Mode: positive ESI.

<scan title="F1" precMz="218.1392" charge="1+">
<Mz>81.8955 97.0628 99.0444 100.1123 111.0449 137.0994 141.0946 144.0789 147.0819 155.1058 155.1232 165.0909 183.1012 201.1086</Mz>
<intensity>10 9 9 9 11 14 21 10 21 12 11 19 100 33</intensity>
<annotation>"" "" "C5H7O2+" "" "C6H7O2+" "" "" "" "" "C9H15O2+ (loss of CH5NO2)" "" "C10H13O2+ (loss of 2 H2O + NH3)" "C10H15O3+ (loss of H2O + NH3)" ""</annotation>
</scan>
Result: Ion C10H20NO4+, likely [M+NH4]+ of C10H16O4; structure open. Confidence 0.92. RT 2.2 min.
Structure candidates for C10H16O4 [M+NH4]+, most likely first: 6,9-dioxo-decanoic acid, CC(=O)CCC(=O)CCCCC(=O)O 31% | 2-[1-(carboxymethyl)cyclohexyl]acetic acid, O=C(O)CC1(CC(=O)O)CCCCC1 5% | something else 64%

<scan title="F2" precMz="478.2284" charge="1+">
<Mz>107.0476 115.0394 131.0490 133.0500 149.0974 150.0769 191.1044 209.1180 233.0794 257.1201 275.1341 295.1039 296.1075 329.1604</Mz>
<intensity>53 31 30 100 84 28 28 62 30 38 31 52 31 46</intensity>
<annotation>"C7H7O+" "C5H7O3+" "C9H7O+" "C5H9O4+" "C10H13O+" "C5H12NO4+" "" "C12H17O3+" "C13H13O4+" "" "" "C11H19O9+" "" "C16H25O7+"</annotation>
</scan>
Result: Ion formula C21H36NO11+; adduct and structure open. Confidence 0.99. RT 2.6 min.

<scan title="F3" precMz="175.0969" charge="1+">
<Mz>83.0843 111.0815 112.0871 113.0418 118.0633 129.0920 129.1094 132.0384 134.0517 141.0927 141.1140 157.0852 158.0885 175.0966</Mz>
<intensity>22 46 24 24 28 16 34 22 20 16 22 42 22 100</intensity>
<annotation>"C6H11+ (loss of C2H4O4)" "C7H11O+ (loss of CH2O2 + H2O)" "" "" "" "C7H13O2+ (loss of CH2O2)" "" "" "" "" "" "C8H13O3+ (loss of H2O)" "" "precursor"</annotation>
</scan>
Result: Ion C8H15O4+, likely [M+H]+ of C8H14O4; structure open. Confidence 0.90. RT 2.8 min.

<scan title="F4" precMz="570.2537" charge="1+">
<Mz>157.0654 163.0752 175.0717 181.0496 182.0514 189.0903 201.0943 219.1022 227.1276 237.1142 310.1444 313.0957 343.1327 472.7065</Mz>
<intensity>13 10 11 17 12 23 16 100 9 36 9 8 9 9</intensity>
<annotation>"C11H9O+" "C10H11O2+" "" "C9H9O4+" "" "C12H13O2+" "" "C13H15O3+" "C12H19O4+" "" "C19H20NO3+" "" "" ""</annotation>
</scan>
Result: Ion formula C27H40NO12+; adduct and structure open. Confidence 0.93. RT 2.8 min.

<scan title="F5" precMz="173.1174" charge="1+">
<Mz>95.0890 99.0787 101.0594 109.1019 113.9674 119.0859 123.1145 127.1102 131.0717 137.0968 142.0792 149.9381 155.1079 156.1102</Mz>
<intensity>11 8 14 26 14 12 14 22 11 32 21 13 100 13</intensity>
<annotation>"" "" "C5H9O2+ (loss of C4H8O)" "C8H13+ (loss of CH2O2 + H2O)" "" "C9H11+ (loss of 3 H2O)" "" "C8H15O+ (loss of CH2O2)" "" "C9H13O+ (loss of 2 H2O)" "" "" "C9H15O2+ (loss of H2O)" ""</annotation>
</scan>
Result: Ion C9H17O3+, likely [M+H]+ of C9H16O3; structure open. Confidence 0.92. RT 3.9 min.
Structure candidates for C9H16O3 [M+H]+, most likely first: 4-oxononanoic acid, CCCCCC(=O)CCC(=O)O 19% | 6-(2-hydroxybutyl)oxan-2-one, CCC(O)CC1CCCC(=O)O1 6% | something else 75%

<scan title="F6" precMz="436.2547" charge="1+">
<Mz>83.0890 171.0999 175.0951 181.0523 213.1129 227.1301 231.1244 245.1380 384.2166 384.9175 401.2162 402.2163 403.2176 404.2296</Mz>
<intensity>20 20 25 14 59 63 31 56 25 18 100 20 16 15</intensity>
<annotation>"" "C9H15O3+" "C8H15O4+" "" "C11H17O4+" "" "" "C12H21O5+" "" "" "C20H33O8+ (loss of H2O + NH3)" "" "" "C19H34NO8+ (loss of CH4O)"</annotation>
</scan>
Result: Ion formula C20H38NO9+; adduct and structure open. Class: Glycerolipids. Confidence 0.99. RT 4.2 min.

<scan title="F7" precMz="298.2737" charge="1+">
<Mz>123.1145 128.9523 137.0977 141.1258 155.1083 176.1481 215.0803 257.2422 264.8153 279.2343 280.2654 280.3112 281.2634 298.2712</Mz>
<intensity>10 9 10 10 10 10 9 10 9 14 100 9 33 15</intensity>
<annotation>"" "" "" "C9H17O+" "" "" "" "" "" "" "C18H34NO+ (loss of H2O)" "" "" "precursor"</annotation>
</scan>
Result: Ion formula C18H36NO2+; adduct and structure open. Confidence 0.95. RT 5.2 min.

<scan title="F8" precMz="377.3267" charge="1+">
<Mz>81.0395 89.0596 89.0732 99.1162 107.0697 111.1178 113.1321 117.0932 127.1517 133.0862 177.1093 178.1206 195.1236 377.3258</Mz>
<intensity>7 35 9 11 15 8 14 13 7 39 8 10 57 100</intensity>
<annotation>"" "" "" "C7H15+" "C4H11O3+" "C8H15+" "C8H17+" "" "" "" "" "" "C8H19O5+" "precursor"</annotation>
</scan>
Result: Ion C21H45O5+, likely [M+H]+ of C21H44O5; structure open. Class: Organooxygen compounds. Confidence 0.92. RT 7.3 min.
Structure candidates for C21H44O5 [M+H]+, most likely first: 2-[2-[2-(2-tridecoxyethoxy)ethoxy]ethoxy]ethanol, CCCCCCCCCCCCCOCCOCCOCCOCCO 43% | 2-[2-[2-[2-(11-methyldodecoxy)ethoxy]ethoxy]ethoxy]ethanol, CC(C)CCCCCCCCCCOCCOCCOCCOCCO 5% | something else 52%

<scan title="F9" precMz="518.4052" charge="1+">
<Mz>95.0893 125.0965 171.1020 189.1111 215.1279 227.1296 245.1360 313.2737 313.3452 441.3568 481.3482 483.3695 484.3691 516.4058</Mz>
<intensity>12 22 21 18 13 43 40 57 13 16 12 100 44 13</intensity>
<annotation>"" "C8H13O+" "C9H15O3+" "C9H17O4+" "C11H19O4+" "" "C12H21O5+" "C19H37O3+" "C21H45O+" "C26H49O5+ (loss of C2H7NO2)" "" "C28H51O6+ (loss of H2O + NH3)" "" ""</annotation>
</scan>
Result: Ion formula C28H56NO7+; adduct and structure open. Class: Glycerolipids. Confidence 1.00. RT 8.1 min.

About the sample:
Source: Homo sapiens
Mass spectrometer: maXis
Study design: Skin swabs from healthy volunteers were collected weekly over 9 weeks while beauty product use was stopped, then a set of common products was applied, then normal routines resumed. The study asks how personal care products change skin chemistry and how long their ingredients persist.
Sample metadata: material: skin swab, Foot; treatment: personal products resumed; time: week 9; clinical group: healthy; method: C18 positive ESI, maXis Q-TOF
Dataset: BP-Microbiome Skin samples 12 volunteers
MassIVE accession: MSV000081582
